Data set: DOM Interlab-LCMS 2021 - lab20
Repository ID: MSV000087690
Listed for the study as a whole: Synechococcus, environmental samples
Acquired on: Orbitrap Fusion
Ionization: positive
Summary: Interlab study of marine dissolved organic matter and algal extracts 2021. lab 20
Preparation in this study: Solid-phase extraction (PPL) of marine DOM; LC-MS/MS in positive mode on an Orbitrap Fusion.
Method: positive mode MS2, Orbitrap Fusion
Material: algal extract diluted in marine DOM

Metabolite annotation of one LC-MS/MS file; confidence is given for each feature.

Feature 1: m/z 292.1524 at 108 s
strong (>30%): 292.151 [C16H22NO4+ (precursor)]
medium (5-30%): 274.141 [C16H20NO3+]
weak (<5%): 159.064 [C7H11O4+] 214.085 [C13H12NO2+] 218.115 [C13H16NO2+] 228.136 [C15H18NO+] 232.094 [C13H14NO3+] 246.110 [C14H16NO3+] 246.146 [C15H20NO2+] 247.106 256.131 [C16H18NO2+] 274.103 274.178 275.137
-> Ion C16H22NO4+, likely [M+H]+ of C16H21NO4; structure open.
Possible structures for C16H21NO4 [M+H]+ (probability): O=C1C=C2C(O)(CCCN3CCC4=CCC(O)CC423)CO1, p=0.10; something else, p=0.90

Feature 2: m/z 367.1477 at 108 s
strong (>30%): 367.148 [C17H23N2O7+ (precursor)]
medium (5-30%): 136.074 [C8H10NO+] 148.035 174.111 [C8H16NO3+] 175.114 307.127 [C15H19N2O5+] 321.109 331.126 [C17H19N2O5+] 349.102 349.137 [C17H21N2O6+]
weak (<5%): 303.132 [C16H19N2O4+] 305.147 [C16H21N2O4+] 321.142 [C16H21N2O5+] 331.090
-> Composition C17H23N2O7+; not identified further.

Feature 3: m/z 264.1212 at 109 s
strong (>30%): 264.120 [C14H18NO4+ (precursor)]
medium (5-30%): 126.054 [C6H8NO2+] 154.048 [C7H8NO3+] 204.100 [C12H14NO2+] 218.115 [C13H16NO2+] 246.110 [C14H16NO3+] 246.146
weak (<5%): 120.080 [C8H10N+] 148.037 190.085 [C11H12NO2+] 190.121 [C12H16NO+] 232.094 [C13H14NO3+] 246.073 246.132
-> Composition C14H18NO4+; not identified further.

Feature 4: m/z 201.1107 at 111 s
strong (>30%): 129.053 [C6H9O3+] 147.064 [C6H11O4+] 172.107
medium (5-30%): 121.100 [C9H13+] 123.079 [C8H11O+] 130.085 131.973 132.958 141.957 155.069 [C8H11O3+] 155.973 177.955 183.100 [C10H15O3+] 201.110 [C10H17O4+ (precursor)]
-> Composition C10H17O4+; not identified further.

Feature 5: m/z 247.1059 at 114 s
strong (>30%): 229.095 [C13H13N2O2+] 247.105 [C13H15N2O3+ (precursor)]
medium (5-30%): 174.077 [C10H10N2O+•] 201.089 201.100 [C12H13N2O+] 229.131
weak (<5%): 132.101 141.101 148.033 148.040 157.063 [C11H9O+] 201.122 203.116 [C12H15N2O+] 214.108
-> Ion C13H15N2O3+, likely [M+H]+ of C13H14N2O3; structure open.

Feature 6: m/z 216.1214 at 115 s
strong (>30%): 124.075 [C7H10NO+] 125.059 [C7H9O2+] 140.069 [C7H10NO2+] 142.085 [C7H12NO2+] 156.100 [C8H14NO2+] 166.085 [C9H12NO2+] 216.121 [C10H18NO4+ (precursor)]
medium (5-30%): 130.085 [C6H12NO2+] 133.925 139.074 [C8H11O2+] 151.936 157.084 [C8H13O3+] 172.095 [C8H14NO3+] 184.095 [C9H14NO3+]
-> Ion C10H18NO4+, likely [M+H]+ of C10H17NO4; structure open.

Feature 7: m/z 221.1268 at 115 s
strong (>30%): 203.116 [C12H15N2O+] 221.126 [C12H17N2O2+ (precursor)]
medium (5-30%): 146.083 [C9H10N2+•] 163.085 [C9H11N2O+] 164.093 [C9H12N2O+•] 175.121 [C11H15N2+]
weak (<5%): 160.098 [C10H12N2+•] 175.085 [C10H11N2O+] 177.137 [C11H17N2+] 188.093 [C11H12N2O+•] 193.059 193.095 [C10H13N2O2+] 193.132 [C11H17N2O+] 203.079
-> Ion C12H17N2O2+, likely [M+H]+ of C12H16N2O2; structure open.

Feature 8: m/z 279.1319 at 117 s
strong (>30%): 149.022 [C8H5O3+] 279.131 [C14H19N2O4+ (precursor)]
medium (5-30%): 261.121 [C14H17N2O3+]
weak (<5%): 170.080 [C8H12NO3+] 203.116 [C12H15N2O+] 217.095 [C12H13N2O2+] 217.132 [C13H17N2O+] 219.110 [C12H15N2O2+] 233.126 [C13H17N2O2+] 235.142 [C13H19N2O2+] 243.110 [C14H15N2O2+] 247.105 [C13H15N2O3+] 261.086 262.104
-> Composition C14H19N2O4+; not identified further.
